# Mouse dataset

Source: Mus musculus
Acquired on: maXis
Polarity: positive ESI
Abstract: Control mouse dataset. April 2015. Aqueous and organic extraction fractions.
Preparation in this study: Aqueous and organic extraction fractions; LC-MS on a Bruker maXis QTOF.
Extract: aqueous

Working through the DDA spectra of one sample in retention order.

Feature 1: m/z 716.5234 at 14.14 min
68.9908:6 98.9824:6[H4O4P+] 123.1189:7 165.1796:6 166.0581:6 184.0727:100 263.2357:8[C18H31O+] 265.2637:6 308.2863:6 497.2840:10 575.5042:48[C37H67O4+ (loss of C2H8NO4P)] 576.5052:26[C33H71NO4P+ (loss of C6H4O4)] 577.5173:23[C37H69O4+ (loss of C2H6NO4P)] 578.5167:9
Interpretation: Composition C39H75NO8P+; not identified further.

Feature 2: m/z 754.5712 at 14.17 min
125.0010:4 184.0728:100 203.1783:4[C15H23+] 307.2964:5[C21H39O+] 330.2817:5 361.2733:27[C23H37O3+] 362.2775:6 389.3014:7[C25H41O3+] 392.2912:8 611.5343:6 613.5513:36[C41H73O3+ (loss of C2H8NO4P)] 614.5531:13 615.5591:4 617.5462:3
Interpretation: Composition C43H81NO7P+; not identified further.

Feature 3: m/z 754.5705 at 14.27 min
124.9986:4[C2H6O4P+] 155.1813:4 184.0733:100 307.2987:7[C21H39O+] 330.2763:6[C22H36NO+] 361.2726:14[C23H37O3+] 363.2783:4 389.3050:4 392.2903:4 611.5351:4[C41H71O3+ (loss of C2H10NO4P)] 613.5517:19[C41H73O3+ (loss of C2H8NO4P)] 614.5536:16 615.5494:5 617.5424:4
Interpretation: Composition C43H81NO7P+; not identified further.

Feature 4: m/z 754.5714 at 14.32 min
121.1033:5 125.0023:8 184.0732:100 203.1769:6[C15H23+] 307.2989:8[C21H39O+] 330.2766:7[C22H36NO+] 361.2734:25[C23H37O3+] 362.2726:9 363.2865:6[C23H39O3+] 392.2900:8 613.5514:34[C41H73O3+ (loss of C2H8NO4P)] 614.5550:13 615.5671:7[C41H75O3+ (loss of C2H6NO4P)] 617.5388:6
Interpretation: Composition C43H81NO7P+; not identified further.

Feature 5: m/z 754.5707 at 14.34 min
95.0871:5 162.1334:4 184.0729:100 203.1772:7[C15H23+] 307.3023:5 361.2732:28[C23H37O3+] 363.2832:8 389.3090:6 392.2896:7[C20H43NO4P+] 611.5441:7 613.5521:28[C41H73O3+ (loss of C2H8NO4P)] 614.5504:10[C40H72NO3+ (loss of C3H9O4P)] 617.5443:5 752.5621:5
Interpretation: Composition C43H81NO7P+; not identified further.

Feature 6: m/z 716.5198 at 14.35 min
121.1013:8[C9H13+] 135.1168:8[C10H15+] 137.1296:9 163.1472:8[C12H19+] 164.1478:9 184.0732:100 185.0776:10 313.2773:7 339.2870:9[C21H39O3+] 472.1652:8 478.3305:8[C24H49NO6P+] 575.5082:26 576.5005:30 577.5153:28[C37H69O4+ (loss of C2H6NO4P)]
Interpretation: Composition C39H75NO8P+; not identified further.

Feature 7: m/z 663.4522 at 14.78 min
383.1461:17 384.1396:9 439.2017:50[C26H32O4P+] 440.2099:10 495.2637:100[C30H40O4P+ (loss of C12H24)] 496.2620:34 497.2612:8 551.3268:87[C34H48O4P+ (loss of C8H16)] 552.3278:28 553.3379:16[C34H50O4P+ (loss of C8H14)] 607.3821:42 608.3983:10 609.3880:9 663.4573:17[precursor]
Interpretation: Tentative: Tris(2,4-di-tert-butylphenyl)phosphate (C42H63O4P, [M+H]+), CC(C)(C)c1ccc(OP(=O)(Oc2ccc(C(C)(C)C)cc2C(C)(C)C)Oc2ccc(C(C)(C)C)cc2C(C)(C)C)c(C(C)(C)C)c1, or a close isomer.

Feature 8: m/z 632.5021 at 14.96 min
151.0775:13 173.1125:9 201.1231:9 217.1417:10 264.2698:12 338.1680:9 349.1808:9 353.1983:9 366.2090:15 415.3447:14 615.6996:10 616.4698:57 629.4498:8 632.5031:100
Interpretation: No annotation.

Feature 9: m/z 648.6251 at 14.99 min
220.2089:5 252.2677:13[C17H34N+] 262.2517:11[C18H32N+] 263.2524:8 264.0108:5 264.2666:100[C18H34N+] 265.2751:15 265.3286:6 282.2761:20[C18H36NO+] 283.2844:9 341.3057:5[C21H41O3+] 353.6742:6 613.5911:9[C42H77O2+ (loss of H2O + NH3)] 631.6248:12
Interpretation: Cer 18:1;O2/24:1, C42H81NO3, [M+H]+; ceramide by its class-specific fragments.
